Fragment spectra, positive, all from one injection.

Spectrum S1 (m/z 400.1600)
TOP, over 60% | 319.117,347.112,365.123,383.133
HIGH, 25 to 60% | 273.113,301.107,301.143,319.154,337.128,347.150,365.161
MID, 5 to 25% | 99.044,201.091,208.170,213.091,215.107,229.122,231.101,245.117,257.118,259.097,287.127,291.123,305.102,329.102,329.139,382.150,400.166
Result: Composition C18H26NO9+; not identified further. Eluted at 3.8 min.
Peaks:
  m/z 99.044 C5H7O2+
  m/z 201.091 C13H13O2+
  m/z 208.170 C13H22NO+
  m/z 213.091 C14H13O2+
  m/z 215.107 C14H15O2+
  m/z 229.122 C15H17O2+
  m/z 231.101 C14H15O3+
  m/z 245.117 C15H17O3+
  m/z 257.118 C16H17O3+
  m/z 259.097 C15H15O4+
  m/z 273.113 C16H17O4+
  m/z 287.127 C17H19O4+
  m/z 291.123 C16H19O5+
  m/z 301.107 C17H17O5+
  m/z 305.102 C16H17O6+
  m/z 319.117 C17H19O6+
  m/z 329.102 C18H17O6+
  m/z 337.128 C17H21O7+
  m/z 347.112 C18H19O7+
  m/z 365.123 C18H21O8+
  m/z 382.150 C18H24NO8+

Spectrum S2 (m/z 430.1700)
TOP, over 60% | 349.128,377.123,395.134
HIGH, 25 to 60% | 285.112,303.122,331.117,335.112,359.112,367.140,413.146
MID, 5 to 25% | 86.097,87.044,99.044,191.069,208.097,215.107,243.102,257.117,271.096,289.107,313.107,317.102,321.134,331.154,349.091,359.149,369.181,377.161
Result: Composition C19H28NO10+; not identified further. Eluted at 3.8 min.
Peaks:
  m/z 87.044 C4H7O2+
  m/z 99.044 C5H7O2+
  m/z 191.069 C11H11O3+
  m/z 208.097 C11H14NO3+
  m/z 215.107 C14H15O2+
  m/z 257.117 C16H17O3+
  m/z 271.096 C16H15O4+
  m/z 285.112 C17H17O4+
  m/z 289.107 C16H17O5+
  m/z 303.122 C17H19O5+
  m/z 313.107 C18H17O5+
  m/z 317.102 C17H17O6+
  m/z 321.134 C17H21O6+
  m/z 331.117 C18H19O6+
  m/z 335.112 C17H19O7+
  m/z 349.128 C18H21O7+
  m/z 367.140 C18H23O8+
  m/z 377.123 C19H21O8+
  m/z 395.134 C19H23O9+
  m/z 413.146 C19H25O10+

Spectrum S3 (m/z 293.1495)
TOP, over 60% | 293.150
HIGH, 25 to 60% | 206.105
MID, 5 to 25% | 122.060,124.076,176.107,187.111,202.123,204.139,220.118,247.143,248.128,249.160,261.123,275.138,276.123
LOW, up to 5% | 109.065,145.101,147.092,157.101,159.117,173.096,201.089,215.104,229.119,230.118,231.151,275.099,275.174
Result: Composition C15H21N2O4+; not identified further. Eluted at 3.8 min.
Peaks:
  m/z 109.065 C7H9O+
  m/z 122.060 C7H8NO+
  m/z 124.076 C7H10NO+
  m/z 145.101 C11H13+
  m/z 147.092 C9H11N2+
  m/z 157.101 C12H13+
  m/z 159.117 C12H15+
  m/z 173.096 C12H13O+
  m/z 176.107 C11H14NO+
  m/z 187.111 C13H15O+
  m/z 202.123 C13H16NO+
  m/z 204.139 C13H18NO+
  m/z 206.105 C11H14N2O2+•
  m/z 229.119 C10H17N2O4+
  m/z 230.118 C14H16NO2+
  m/z 247.143 C14H19N2O2+
  m/z 248.128 C14H18NO3+
  m/z 249.160 C14H21N2O2+
  m/z 261.123 C14H17N2O3+
  m/z 276.123 C15H18NO4+
  m/z 293.150 C15H21N2O4+ precursor

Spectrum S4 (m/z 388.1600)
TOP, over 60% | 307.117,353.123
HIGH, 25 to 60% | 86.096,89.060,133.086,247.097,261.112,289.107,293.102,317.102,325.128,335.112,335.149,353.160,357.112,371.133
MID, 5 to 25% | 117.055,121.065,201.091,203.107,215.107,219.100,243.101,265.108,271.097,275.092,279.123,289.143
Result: Composition C17H26NO9+; not identified further. Eluted at 3.8 min.
Peaks:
  m/z 89.060 C4H9O2+
  m/z 117.055 C5H9O3+
  m/z 121.065 C8H9O+
  m/z 133.086 C6H13O3+
  m/z 201.091 C13H13O2+
  m/z 203.107 C13H15O2+
  m/z 215.107 C14H15O2+
  m/z 243.101 C15H15O3+
  m/z 247.097 C14H15O4+
  m/z 261.112 C15H17O4+
  m/z 265.108 C14H17O5+
  m/z 271.097 C16H15O4+
  m/z 275.092 C15H15O5+
  m/z 279.123 C15H19O5+
  m/z 289.107 C16H17O5+
  m/z 293.102 C15H17O6+
  m/z 307.117 C16H19O6+
  m/z 317.102 C17H17O6+
  m/z 325.128 C16H21O7+
  m/z 335.112 C17H19O7+
  m/z 353.123 C17H21O8+
  m/z 371.133 C17H23O9+

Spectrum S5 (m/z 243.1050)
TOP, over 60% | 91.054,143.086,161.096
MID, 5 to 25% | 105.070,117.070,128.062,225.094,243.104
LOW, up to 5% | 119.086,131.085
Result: Composition C12H19O3S+; not identified further. Eluted at 3.9 min.
Peaks:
  m/z 91.054 C7H7+
  m/z 105.070 C8H9+
  m/z 117.070 C9H9+
  m/z 119.086 C9H11+
  m/z 128.062 C10H8+•
  m/z 131.085 C10H11+
  m/z 143.086 C11H11+
  m/z 161.096 C11H13O+
  m/z 225.094 C12H17O2S+
  m/z 243.104 C12H19O3S+ precursor

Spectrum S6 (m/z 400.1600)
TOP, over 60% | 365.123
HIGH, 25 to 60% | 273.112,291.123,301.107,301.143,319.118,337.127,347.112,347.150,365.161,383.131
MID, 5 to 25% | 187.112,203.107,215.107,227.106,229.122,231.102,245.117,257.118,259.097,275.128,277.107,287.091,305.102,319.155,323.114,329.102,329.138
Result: Ion C18H26NO9+, likely [M+NH4]+ of C18H22O9; structure open. Eluted at 3.9 min.
Peaks:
  m/z 187.112 C13H15O+
  m/z 203.107 C13H15O2+
  m/z 215.107 C14H15O2+
  m/z 227.106 C15H15O2+
  m/z 229.122 C15H17O2+
  m/z 231.102 C14H15O3+
  m/z 245.117 C15H17O3+
  m/z 257.118 C16H17O3+
  m/z 259.097 C15H15O4+
  m/z 273.112 C16H17O4+
  m/z 275.128 C16H19O4+
  m/z 277.107 C15H17O5+
  m/z 287.091 C16H15O5+
  m/z 291.123 C16H19O5+
  m/z 301.107 C17H17O5+
  m/z 305.102 C16H17O6+
  m/z 319.118 C17H19O6+
  m/z 323.114 C16H19O7+
  m/z 329.102 C18H17O6+
  m/z 337.127 C17H21O7+
  m/z 347.112 C18H19O7+
  m/z 365.123 C18H21O8+

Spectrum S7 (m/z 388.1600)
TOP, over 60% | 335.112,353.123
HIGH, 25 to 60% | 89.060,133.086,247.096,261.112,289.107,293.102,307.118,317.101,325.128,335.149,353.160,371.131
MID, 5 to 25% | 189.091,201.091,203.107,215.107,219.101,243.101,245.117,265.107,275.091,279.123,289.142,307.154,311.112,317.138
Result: Ion C17H26NO9+, likely [M+NH4]+ of C17H22O9; structure open. Class: Prenol lipids. Eluted at 3.9 min.
Peaks:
  m/z 89.060 C4H9O2+
  m/z 133.086 C6H13O3+
  m/z 189.091 C12H13O2+
  m/z 201.091 C13H13O2+
  m/z 203.107 C13H15O2+
  m/z 215.107 C14H15O2+
  m/z 219.101 C13H15O3+
  m/z 243.101 C15H15O3+
  m/z 245.117 C15H17O3+
  m/z 247.096 C14H15O4+
  m/z 261.112 C15H17O4+
  m/z 265.107 C14H17O5+
  m/z 275.091 C15H15O5+
  m/z 279.123 C15H19O5+
  m/z 289.107 C16H17O5+
  m/z 293.102 C15H17O6+
  m/z 307.118 C16H19O6+
  m/z 311.112 C15H19O7+
  m/z 317.101 C17H17O6+
  m/z 325.128 C16H21O7+
  m/z 335.112 C17H19O7+
  m/z 353.123 C17H21O8+

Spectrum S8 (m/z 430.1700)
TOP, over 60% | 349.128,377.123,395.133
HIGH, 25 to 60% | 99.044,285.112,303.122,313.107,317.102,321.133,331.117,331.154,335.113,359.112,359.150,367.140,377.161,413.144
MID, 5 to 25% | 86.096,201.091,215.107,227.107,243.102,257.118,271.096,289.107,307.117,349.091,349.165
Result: Ion C19H28NO10+, likely [M+NH4]+ of C19H24O10; structure open. Eluted at 3.9 min.
Peaks:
  m/z 99.044 C5H7O2+
  m/z 201.091 C13H13O2+
  m/z 215.107 C14H15O2+
  m/z 227.107 C15H15O2+
  m/z 257.118 C16H17O3+
  m/z 285.112 C17H17O4+
  m/z 289.107 C16H17O5+
  m/z 303.122 C17H19O5+
  m/z 307.117 C16H19O6+
  m/z 313.107 C18H17O5+
  m/z 317.102 C17H17O6+
  m/z 321.133 C17H21O6+
  m/z 331.117 C18H19O6+
  m/z 335.113 C17H19O7+
  m/z 349.128 C18H21O7+
  m/z 377.123 C19H21O8+
  m/z 395.133 C19H23O9+
  m/z 413.144 C19H25O10+

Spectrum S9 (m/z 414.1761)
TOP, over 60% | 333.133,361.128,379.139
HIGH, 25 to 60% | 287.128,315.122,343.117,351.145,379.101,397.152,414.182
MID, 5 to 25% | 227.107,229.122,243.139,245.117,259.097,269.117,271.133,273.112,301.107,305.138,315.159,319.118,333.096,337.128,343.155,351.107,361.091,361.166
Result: Ion C19H28NO9+, likely [M+NH4]+ of C19H24O9; structure open. Eluted at 4.0 min.
Peaks:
  m/z 227.107 C15H15O2+
  m/z 229.122 C15H17O2+
  m/z 243.139 C16H19O2+
  m/z 245.117 C15H17O3+
  m/z 269.117 C17H17O3+
  m/z 271.133 C17H19O3+
  m/z 273.112 C16H17O4+
  m/z 287.128 C17H19O4+
  m/z 301.107 C17H17O5+
  m/z 305.138 C17H21O5+
  m/z 315.122 C18H19O5+
  m/z 319.118 C17H19O6+
  m/z 333.133 C18H21O6+
  m/z 337.128 C17H21O7+
  m/z 343.117 C19H19O6+
  m/z 351.107 C17H19O8+
  m/z 351.145 C18H23O7+
  m/z 361.128 C19H21O7+
  m/z 379.139 C19H23O8+

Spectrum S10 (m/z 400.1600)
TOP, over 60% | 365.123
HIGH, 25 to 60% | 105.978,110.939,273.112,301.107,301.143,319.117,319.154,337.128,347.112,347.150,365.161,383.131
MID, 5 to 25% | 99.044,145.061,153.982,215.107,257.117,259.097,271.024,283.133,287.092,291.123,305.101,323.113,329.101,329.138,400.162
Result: Composition C18H26NO9+; not identified further. Eluted at 4.0 min.
Peaks:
  m/z 99.044 C5H7O2+
  m/z 215.107 C14H15O2+
  m/z 257.117 C16H17O3+
  m/z 259.097 C15H15O4+
  m/z 273.112 C16H17O4+
  m/z 287.092 C16H15O5+
  m/z 291.123 C16H19O5+
  m/z 301.107 C17H17O5+
  m/z 305.101 C16H17O6+
  m/z 319.117 C17H19O6+
  m/z 323.113 C16H19O7+
  m/z 329.101 C18H17O6+
  m/z 337.128 C17H21O7+
  m/z 347.112 C18H19O7+
  m/z 365.123 C18H21O8+
  m/z 400.162 C18H26NO9+ precursor

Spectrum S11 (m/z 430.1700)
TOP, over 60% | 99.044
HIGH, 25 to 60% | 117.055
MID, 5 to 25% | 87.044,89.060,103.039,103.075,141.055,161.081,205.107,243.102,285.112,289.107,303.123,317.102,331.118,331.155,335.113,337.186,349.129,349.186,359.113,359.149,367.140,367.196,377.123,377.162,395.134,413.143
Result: Ion C19H28NO10+, likely [M+NH4]+ of C19H24O10; structure open. Eluted at 4.0 min.
Peaks:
  m/z 87.044 C4H7O2+
  m/z 89.060 C4H9O2+
  m/z 99.044 C5H7O2+
  m/z 103.039 C4H7O3+
  m/z 103.075 C5H11O2+
  m/z 117.055 C5H9O3+
  m/z 141.055 C7H9O3+
  m/z 161.081 C7H13O4+
  m/z 205.107 C9H17O5+
  m/z 285.112 C17H17O4+
  m/z 289.107 C16H17O5+
  m/z 303.123 C17H19O5+
  m/z 317.102 C17H17O6+
  m/z 331.118 C18H19O6+
  m/z 335.113 C17H19O7+
  m/z 349.129 C18H21O7+
  m/z 359.113 C19H19O7+
  m/z 367.140 C18H23O8+
  m/z 377.123 C19H21O8+
  m/z 395.134 C19H23O9+

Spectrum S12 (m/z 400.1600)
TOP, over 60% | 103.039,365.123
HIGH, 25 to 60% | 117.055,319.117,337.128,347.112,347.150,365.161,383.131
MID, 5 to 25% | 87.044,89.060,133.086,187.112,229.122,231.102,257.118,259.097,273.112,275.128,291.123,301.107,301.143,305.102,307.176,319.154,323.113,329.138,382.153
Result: Ion C18H26NO9+, likely [M+NH4]+ of C18H22O9; structure open. Eluted at 4.1 min.
Peaks:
  m/z 87.044 C4H7O2+
  m/z 89.060 C4H9O2+
  m/z 103.039 C4H7O3+
  m/z 117.055 C5H9O3+
  m/z 133.086 C6H13O3+
  m/z 187.112 C13H15O+
  m/z 229.122 C15H17O2+
  m/z 231.102 C14H15O3+
  m/z 257.118 C16H17O3+
  m/z 259.097 C15H15O4+
  m/z 273.112 C16H17O4+
  m/z 275.128 C16H19O4+
  m/z 291.123 C16H19O5+
  m/z 301.107 C17H17O5+
  m/z 305.102 C16H17O6+
  m/z 319.117 C17H19O6+
  m/z 323.113 C16H19O7+
  m/z 337.128 C17H21O7+
  m/z 347.112 C18H19O7+
  m/z 365.123 C18H21O8+

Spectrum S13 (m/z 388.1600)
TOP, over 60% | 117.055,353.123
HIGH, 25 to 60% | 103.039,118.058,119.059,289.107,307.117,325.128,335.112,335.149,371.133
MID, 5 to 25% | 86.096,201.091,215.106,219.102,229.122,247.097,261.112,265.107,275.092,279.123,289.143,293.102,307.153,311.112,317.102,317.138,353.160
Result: Ion C17H26NO9+, likely [M+NH4]+ of C17H22O9; structure open. Eluted at 4.2 min.
Peaks:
  m/z 103.039 C4H7O3+
  m/z 117.055 C5H9O3+
  m/z 201.091 C13H13O2+
  m/z 215.106 C14H15O2+
  m/z 219.102 C13H15O3+
  m/z 229.122 C15H17O2+
  m/z 247.097 C14H15O4+
  m/z 261.112 C15H17O4+
  m/z 265.107 C14H17O5+
  m/z 275.092 C15H15O5+
  m/z 279.123 C15H19O5+
  m/z 289.107 C16H17O5+
  m/z 293.102 C15H17O6+
  m/z 307.117 C16H19O6+
  m/z 311.112 C15H19O7+
  m/z 317.102 C17H17O6+
  m/z 325.128 C16H21O7+
  m/z 335.112 C17H19O7+
  m/z 353.123 C17H21O8+

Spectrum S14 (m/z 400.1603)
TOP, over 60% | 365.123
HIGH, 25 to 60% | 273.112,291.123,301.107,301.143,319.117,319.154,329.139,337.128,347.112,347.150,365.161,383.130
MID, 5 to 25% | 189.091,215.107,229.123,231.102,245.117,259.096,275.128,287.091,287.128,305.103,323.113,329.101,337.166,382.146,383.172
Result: Ion C18H26NO9+, likely [M+NH4]+ of C18H22O9; structure open. Eluted at 4.2 min.
Peaks:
  m/z 189.091 C12H13O2+
  m/z 215.107 C14H15O2+
  m/z 229.123 C15H17O2+
  m/z 231.102 C14H15O3+
  m/z 245.117 C15H17O3+
  m/z 259.096 C15H15O4+
  m/z 273.112 C16H17O4+
  m/z 275.128 C16H19O4+
  m/z 287.091 C16H15O5+
  m/z 287.128 C17H19O4+
  m/z 291.123 C16H19O5+
  m/z 301.107 C17H17O5+
  m/z 305.103 C16H17O6+
  m/z 319.117 C17H19O6+
  m/z 323.113 C16H19O7+
  m/z 329.101 C18H17O6+
  m/z 337.128 C17H21O7+
  m/z 347.112 C18H19O7+
  m/z 365.123 C18H21O8+

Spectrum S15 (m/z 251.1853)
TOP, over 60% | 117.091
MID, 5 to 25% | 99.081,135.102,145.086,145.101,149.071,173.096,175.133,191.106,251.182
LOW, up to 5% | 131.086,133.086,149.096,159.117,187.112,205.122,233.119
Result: Ion C12H27O5+, likely [M+H]+ of C12H26O5; structure open. Class: Organooxygen compounds. Eluted at 4.5 min.
Peaks:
  m/z 99.081 C6H11O+
  m/z 117.091 C6H13O2+
  m/z 131.086 C10H11+
  m/z 133.086 C6H13O3+
  m/z 135.102 C6H15O3+
  m/z 149.096 C10H13O+
  m/z 175.133 C9H19O3+

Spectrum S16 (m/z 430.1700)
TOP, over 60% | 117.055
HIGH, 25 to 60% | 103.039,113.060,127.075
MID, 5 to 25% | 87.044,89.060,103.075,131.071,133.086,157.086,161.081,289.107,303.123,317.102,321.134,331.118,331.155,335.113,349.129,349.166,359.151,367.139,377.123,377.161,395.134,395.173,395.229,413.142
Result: Ion C19H28NO10+, likely [M+NH4]+ of C19H24O10; structure open. Eluted at 4.5 min.
Peaks:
  m/z 87.044 C4H7O2+
  m/z 89.060 C4H9O2+
  m/z 103.039 C4H7O3+
  m/z 103.075 C5H11O2+
  m/z 113.060 C6H9O2+
  m/z 117.055 C5H9O3+
  m/z 127.075 C7H11O2+
  m/z 131.071 C6H11O3+
  m/z 133.086 C6H13O3+
  m/z 157.086 C8H13O3+
  m/z 161.081 C7H13O4+
  m/z 289.107 C16H17O5+
  m/z 303.123 C17H19O5+
  m/z 317.102 C17H17O6+
  m/z 321.134 C17H21O6+
  m/z 331.118 C18H19O6+
  m/z 335.113 C17H19O7+
  m/z 349.129 C18H21O7+
  m/z 367.139 C18H23O8+
  m/z 377.123 C19H21O8+
  m/z 395.134 C19H23O9+

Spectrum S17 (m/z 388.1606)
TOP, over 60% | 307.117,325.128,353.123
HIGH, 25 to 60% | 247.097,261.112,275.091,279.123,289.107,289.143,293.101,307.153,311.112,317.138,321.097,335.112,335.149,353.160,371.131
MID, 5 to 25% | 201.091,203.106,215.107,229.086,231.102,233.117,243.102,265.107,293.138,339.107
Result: Ion C17H26NO9+, likely [M+NH4]+ of C17H22O9; structure open. Eluted at 4.5 min.
Peaks:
  m/z 201.091 C13H13O2+
  m/z 203.106 C13H15O2+
  m/z 215.107 C14H15O2+
  m/z 229.086 C14H13O3+
  m/z 231.102 C14H15O3+
  m/z 233.117 C14H17O3+
  m/z 243.102 C15H15O3+
  m/z 247.097 C14H15O4+
  m/z 261.112 C15H17O4+
  m/z 265.107 C14H17O5+
  m/z 275.091 C15H15O5+
  m/z 279.123 C15H19O5+
  m/z 289.107 C16H17O5+
  m/z 293.101 C15H17O6+
  m/z 293.138 C16H21O5+
  m/z 307.117 C16H19O6+
  m/z 311.112 C15H19O7+
  m/z 321.097 C16H17O7+
  m/z 325.128 C16H21O7+
  m/z 335.112 C17H19O7+
  m/z 339.107 C16H19O8+
  m/z 353.123 C17H21O8+

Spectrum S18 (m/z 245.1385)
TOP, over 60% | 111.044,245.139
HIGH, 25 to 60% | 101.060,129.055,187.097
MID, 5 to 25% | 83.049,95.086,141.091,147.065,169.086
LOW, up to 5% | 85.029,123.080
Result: Composition C12H21O5+; not identified further. Eluted at 4.5 min.
Peaks:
  m/z 83.049 C5H7O+
  m/z 85.029 C4H5O2+
  m/z 95.086 C7H11+
  m/z 101.060 C5H9O2+
  m/z 111.044 C6H7O2+
  m/z 123.080 C8H11O+
  m/z 129.055 C6H9O3+
  m/z 141.091 C8H13O2+
  m/z 147.065 C6H11O4+
  m/z 169.086 C9H13O3+
  m/z 187.097 C9H15O4+
  m/z 245.139 C12H21O5+ precursor

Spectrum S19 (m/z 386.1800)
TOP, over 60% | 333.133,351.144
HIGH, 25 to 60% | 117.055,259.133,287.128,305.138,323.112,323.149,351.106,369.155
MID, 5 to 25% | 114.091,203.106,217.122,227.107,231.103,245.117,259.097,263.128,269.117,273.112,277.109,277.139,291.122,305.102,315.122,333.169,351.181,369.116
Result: Ion C18H28NO8+, likely [M+NH4]+ of C18H24O8; structure open. Eluted at 4.6 min.
Peaks:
  m/z 117.055 C5H9O3+
  m/z 203.106 C13H15O2+
  m/z 217.122 C14H17O2+
  m/z 227.107 C15H15O2+
  m/z 245.117 C15H17O3+
  m/z 259.097 C15H15O4+
  m/z 259.133 C16H19O3+
  m/z 263.128 C15H19O4+
  m/z 269.117 C17H17O3+
  m/z 273.112 C16H17O4+
  m/z 287.128 C17H19O4+
  m/z 291.122 C16H19O5+
  m/z 305.102 C16H17O6+
  m/z 305.138 C17H21O5+
  m/z 315.122 C18H19O5+
  m/z 323.112 C16H19O7+
  m/z 323.149 C17H23O6+
  m/z 333.133 C18H21O6+
  m/z 351.144 C18H23O7+
  m/z 369.155 C18H25O8+

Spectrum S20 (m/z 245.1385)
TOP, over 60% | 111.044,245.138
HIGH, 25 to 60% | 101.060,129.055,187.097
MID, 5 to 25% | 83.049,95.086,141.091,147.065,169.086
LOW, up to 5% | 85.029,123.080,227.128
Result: Composition C12H21O5+; not identified further. Eluted at 4.6 min.
Peaks:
  m/z 83.049 C5H7O+
  m/z 85.029 C4H5O2+
  m/z 95.086 C7H11+
  m/z 101.060 C5H9O2+
  m/z 111.044 C6H7O2+
  m/z 123.080 C8H11O+
  m/z 129.055 C6H9O3+
  m/z 141.091 C8H13O2+
  m/z 147.065 C6H11O4+
  m/z 169.086 C9H13O3+
  m/z 187.097 C9H15O4+
  m/z 227.128 C12H19O4+
  m/z 245.138 C12H21O5+ precursor

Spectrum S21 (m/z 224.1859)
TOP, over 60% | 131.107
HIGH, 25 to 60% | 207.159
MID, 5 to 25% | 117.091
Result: Ion C10H26NO4+, likely [M+NH4]+ of C10H22O4; structure open. Eluted at 4.6 min.
Possible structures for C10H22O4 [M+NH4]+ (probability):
  COCC(C)OCC(C)OCC(C)O 0.08
  3-[3-(3-methoxypropoxy)propoxy]propan-1-ol, COCCCOCCCOCCCO 0.07
  1-[1-(2-methoxypropoxy)propan-2-yloxy]propan-2-ol, COC(C)COCC(C)OCC(C)O 0.07
  1-[2-(2-methoxypropoxy)propoxy]propan-2-ol, COC(C)COC(C)COCC(C)O 0.03
  none of these 0.75
Peaks:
  m/z 117.091 C6H13O2+
  m/z 131.107 C7H15O2+
  m/z 207.159 C10H23O4+

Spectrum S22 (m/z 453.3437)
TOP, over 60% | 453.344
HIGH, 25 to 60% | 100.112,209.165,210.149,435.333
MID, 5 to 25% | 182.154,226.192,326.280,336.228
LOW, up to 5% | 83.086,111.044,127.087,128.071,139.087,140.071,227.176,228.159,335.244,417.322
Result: Composition C24H45N4O4+; not identified further. Class: Lactams. Eluted at 4.7 min.
Peaks:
  m/z 83.086 C6H11+
  m/z 100.112 C6H14N+
  m/z 111.044 C6H7O2+
  m/z 127.087 C6H11N2O+
  m/z 128.071 C6H10NO2+
  m/z 139.087 C7H11N2O+
  m/z 140.071 C7H10NO2+
  m/z 182.154 C11H20NO+
  m/z 209.165 C12H21N2O+
  m/z 210.149 C12H20NO2+
  m/z 226.192 C12H24N3O+
  m/z 227.176 C12H23N2O2+
  m/z 228.159 C12H22NO3+
  m/z 326.280 C18H36N3O2+
  m/z 335.244 C18H31N4O2+
  m/z 336.228 C18H30N3O3+
  m/z 417.322 C24H41N4O2+
  m/z 435.333 C24H43N4O3+
  m/z 453.344 C24H45N4O4+ precursor

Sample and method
Source given for the study: environmental samples
MS platform: Q Exactive
Material: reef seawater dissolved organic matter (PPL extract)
Setting: coral reef, Moorea
Extract: solid-phase extraction (PPL)
Data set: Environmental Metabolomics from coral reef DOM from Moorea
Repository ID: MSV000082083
